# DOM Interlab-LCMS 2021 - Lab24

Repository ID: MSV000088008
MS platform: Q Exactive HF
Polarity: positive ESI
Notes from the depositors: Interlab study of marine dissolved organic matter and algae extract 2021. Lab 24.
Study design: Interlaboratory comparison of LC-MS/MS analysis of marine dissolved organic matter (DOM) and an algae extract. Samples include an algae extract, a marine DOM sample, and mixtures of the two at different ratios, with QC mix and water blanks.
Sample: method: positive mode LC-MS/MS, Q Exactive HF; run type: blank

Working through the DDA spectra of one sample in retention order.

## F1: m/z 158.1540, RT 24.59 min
1) 55.9211   3
2) 76.0310   3
3) 80.0855   3
4) 102.0915   18 = C5H12NO+ (loss of C4H8)
5) 158.1541   100 = C9H20NO+ (precursor)
Likely formula C9H19NO ([M+H]+, ion C9H20NO+). (p = 0.93)

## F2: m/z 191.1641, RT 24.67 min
1) 53.9607   6
2) 56.9397   6
3) 57.0701   12 = C4H9+ (loss of C6H14O3)
4) 59.0494   100 = C3H7O+ (loss of C7H16O2)
5) 85.1012   8 = C6H13+ (loss of C4H10O3)
6) 94.0169   7
7) 94.1059   6
8) 112.9884   6
Likely formula C10H22O3 ([M+H]+, ion C10H23O3+). Likely class: Organooxygen compounds. (p = 0.96)

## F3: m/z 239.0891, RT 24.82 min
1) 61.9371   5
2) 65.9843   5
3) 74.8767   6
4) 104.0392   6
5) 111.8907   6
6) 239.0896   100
Unknown.

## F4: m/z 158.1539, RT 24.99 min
1) 52.0213   3
2) 60.9653   2
3) 62.0142   2
4) 102.0915   18 = C5H12NO+ (loss of C4H8)
5) 116.1072   4 = C6H14NO+ (loss of C3H6)
6) 141.0910   2
7) 153.8338   2
8) 158.1541   100 = C9H20NO+ (precursor)
Likely formula C9H19NO ([M+H]+, ion C9H20NO+). (p = 0.96)

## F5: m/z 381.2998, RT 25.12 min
1) 55.0545   5 = C4H7+
2) 57.0701   4 = C4H9+
3) 67.0544   7 = C5H7+
4) 69.0700   14 = C5H9+
5) 71.0856   3 = C5H11+
6) 81.0699   14 = C6H9+
7) 83.0855   14 = C6H11+
8) 93.0699   4 = C7H9+
9) 95.0856   20 = C7H11+
10) 97.1012   14 = C7H13+
11) 107.0856   5 = C8H11+
12) 109.1012   13 = C8H13+
13) 111.1169   6 = C8H15+
14) 121.1013   8 = C9H13+
15) 123.1169   5 = C9H15+
16) 135.1170   8 = C10H15+
17) 149.1326   6 = C11H17+
18) 163.1483   3 = C12H19+
19) 247.2424   5 = C18H31+ (loss of C5H10O4)
20) 265.2527   16 = C18H33O+ (loss of C5H8O3)
21) 304.1678   2
22) 381.3000   100 = C23H41O4+ (precursor)
The ion is C23H41O4+. Likely class: Glycerolipids. (p = 1.00)

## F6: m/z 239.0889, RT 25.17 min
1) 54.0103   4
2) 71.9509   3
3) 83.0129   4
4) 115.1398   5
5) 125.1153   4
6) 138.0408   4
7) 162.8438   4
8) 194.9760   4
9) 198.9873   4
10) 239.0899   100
No annotation.

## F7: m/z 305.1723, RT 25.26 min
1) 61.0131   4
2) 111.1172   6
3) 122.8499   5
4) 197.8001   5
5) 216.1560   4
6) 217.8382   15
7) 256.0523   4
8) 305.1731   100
No annotation.

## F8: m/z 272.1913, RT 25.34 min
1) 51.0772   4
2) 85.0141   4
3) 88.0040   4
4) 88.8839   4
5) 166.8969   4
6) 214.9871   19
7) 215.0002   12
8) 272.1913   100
No confident match or formula.

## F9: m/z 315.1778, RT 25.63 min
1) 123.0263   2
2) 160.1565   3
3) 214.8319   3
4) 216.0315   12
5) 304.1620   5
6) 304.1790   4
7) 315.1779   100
Unknown.

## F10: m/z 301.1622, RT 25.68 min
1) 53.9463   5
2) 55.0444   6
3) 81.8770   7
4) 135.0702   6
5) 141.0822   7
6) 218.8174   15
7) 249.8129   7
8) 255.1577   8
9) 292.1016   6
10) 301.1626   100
Unassigned.

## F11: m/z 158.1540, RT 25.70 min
1) 61.9511   3
2) 75.0204   3
3) 102.0913   14 = C5H12NO+ (loss of C4H8)
4) 158.1541   100 = C9H20NO+ (precursor)
Likely formula C9H19NO ([M+H]+, ion C9H20NO+). (p = 0.93)

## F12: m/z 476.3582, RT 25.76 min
1) 95.0855   6 = C7H11+
2) 113.1176   5
3) 113.1349   5
4) 117.0547   31 = C5H9O3+
5) 159.0652   14 = C7H11O4+
6) 265.2522   11 = C18H33O+
7) 292.3344   6
8) 304.1660   12
9) 339.2897   27 = C21H39O3+ (loss of C4H11NO4)
10) 381.3002   100 = C23H41O4+ (loss of C2H9NO3)
11) 409.8231   5
Likely formula C25H46O7 ([M+NH4]+, ion C25H50NO7+). (p = 0.97).
Chance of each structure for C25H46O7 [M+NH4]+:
0.09 CCCCCCCCCCCCCCCC(CC(=O)OC(CO)COC(C)=O)OC(C)=O
0.91 none of these

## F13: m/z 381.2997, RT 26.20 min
1) 55.0546   5 = C4H7+
2) 57.0702   2 = C4H9+
3) 67.0544   5 = C5H7+
4) 69.0700   14 = C5H9+
5) 81.0699   9 = C6H9+
6) 83.0856   12 = C6H11+
7) 93.0699   3 = C7H9+
8) 95.0856   16 = C7H11+
9) 97.1013   12 = C7H13+
10) 107.0857   3 = C8H11+
11) 109.1013   11 = C8H13+
12) 111.1169   5 = C8H15+
13) 121.1013   9 = C9H13+
14) 123.1166   3 = C9H15+
15) 135.1170   9 = C10H15+
16) 149.1326   5 = C11H17+
17) 163.1481   2 = C12H19+
18) 216.2420   6
19) 247.2422   5 = C18H31+ (loss of C5H10O4)
20) 265.2527   11 = C18H33O+ (loss of C5H8O3)
21) 304.1710   4
22) 381.3000   100 = C23H41O4+ (precursor)
The ion is C23H41O4+. Likely class: Glycerolipids. (p = 1.00)

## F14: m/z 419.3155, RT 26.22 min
1) 57.0702   11 = C4H9+
2) 71.0857   34 = C5H11+
3) 85.1012   23 = C6H13+
4) 127.1483   4
5) 149.0235   100 = C8H5O3+
6) 167.0340   6 = C8H7O4+
7) 304.1701   4
Level 4: C26H43O4+.

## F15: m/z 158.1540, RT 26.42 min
1) 81.1046   4
2) 92.9371   4
3) 102.0915   12 = C5H12NO+ (loss of C4H8)
4) 107.9914   4
5) 158.1541   100 = C9H20NO+ (precursor)
Likely formula C9H19NO ([M+H]+, ion C9H20NO+). (p = 0.91)

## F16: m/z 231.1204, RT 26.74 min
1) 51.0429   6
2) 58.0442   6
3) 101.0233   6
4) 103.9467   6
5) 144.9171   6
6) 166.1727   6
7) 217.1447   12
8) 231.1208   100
Unassigned.

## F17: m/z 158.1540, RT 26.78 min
1) 67.0086   4
2) 85.0718   4
3) 102.0915   24 = C5H12NO+ (loss of C4H8)
4) 158.1540   100 = C9H20NO+ (precursor)
Likely formula C9H19NO ([M+H]+, ion C9H20NO+). (p = 0.93)

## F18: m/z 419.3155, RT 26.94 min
1) 57.0702   14 = C4H9+
2) 71.0856   35 = C5H11+
3) 85.1012   26 = C6H13+
4) 127.1482   4
5) 149.0235   100 = C8H5O3+
6) 167.0342   5 = C8H7O4+
7) 304.1752   4
The ion is best explained as C26H43O4+.

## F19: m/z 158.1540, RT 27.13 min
1) 66.8904   3
2) 95.8740   3
3) 102.0914   12 = C5H12NO+ (loss of C4H8)
4) 158.1541   100 = C9H20NO+ (precursor)
Likely formula C9H19NO ([M+H]+, ion C9H20NO+). (p = 0.92)

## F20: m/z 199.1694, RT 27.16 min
1) 62.0096   12
2) 66.8901   11
3) 69.0700   86 = C5H9+ (loss of C7H14O2)
4) 83.0855   13 = C6H11+ (loss of C6H12O2)
5) 84.9366   14
6) 91.0364   12
7) 111.1169   100 = C8H15+ (loss of C4H8O2)
8) 121.1014   15 = C9H13+ (loss of C3H10O2)
9) 149.9680   15
10) 168.0337   14
The ion is C12H23O2+. (p = 1.00)

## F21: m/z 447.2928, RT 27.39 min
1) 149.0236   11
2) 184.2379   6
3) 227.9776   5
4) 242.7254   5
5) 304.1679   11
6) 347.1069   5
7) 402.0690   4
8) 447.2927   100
No confident match or formula.

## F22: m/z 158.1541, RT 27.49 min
1) 52.0210   3
2) 54.0105   3
3) 102.0915   16 = C5H12NO+ (loss of C4H8)
4) 150.1172   5
5) 158.1541   100 = C9H20NO+ (precursor)
Likely formula C9H19NO ([M+H]+, ion C9H20NO+). (p = 0.93)

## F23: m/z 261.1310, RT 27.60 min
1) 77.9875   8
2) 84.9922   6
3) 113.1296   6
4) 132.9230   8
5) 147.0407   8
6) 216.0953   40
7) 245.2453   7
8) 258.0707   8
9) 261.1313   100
No confident match or formula.

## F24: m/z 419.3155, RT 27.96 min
1) 57.0701   14 = C4H9+
2) 71.0856   37 = C5H11+
3) 85.1012   21 = C6H13+
4) 127.1479   5 = C9H19+
5) 149.0234   100 = C8H5O3+
6) 167.0338   6 = C8H7O4+
7) 217.9472   7
8) 304.1694   3
Formula only (level 4): ion C26H43O4+; adduct uncertain.

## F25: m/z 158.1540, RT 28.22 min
1) 59.9834   3
2) 102.0914   13 = C5H12NO+ (loss of C4H8)
3) 111.9195   4
4) 158.1541   100 = C9H20NO+ (precursor)
Likely formula C9H19NO ([M+H]+, ion C9H20NO+). (p = 0.92)
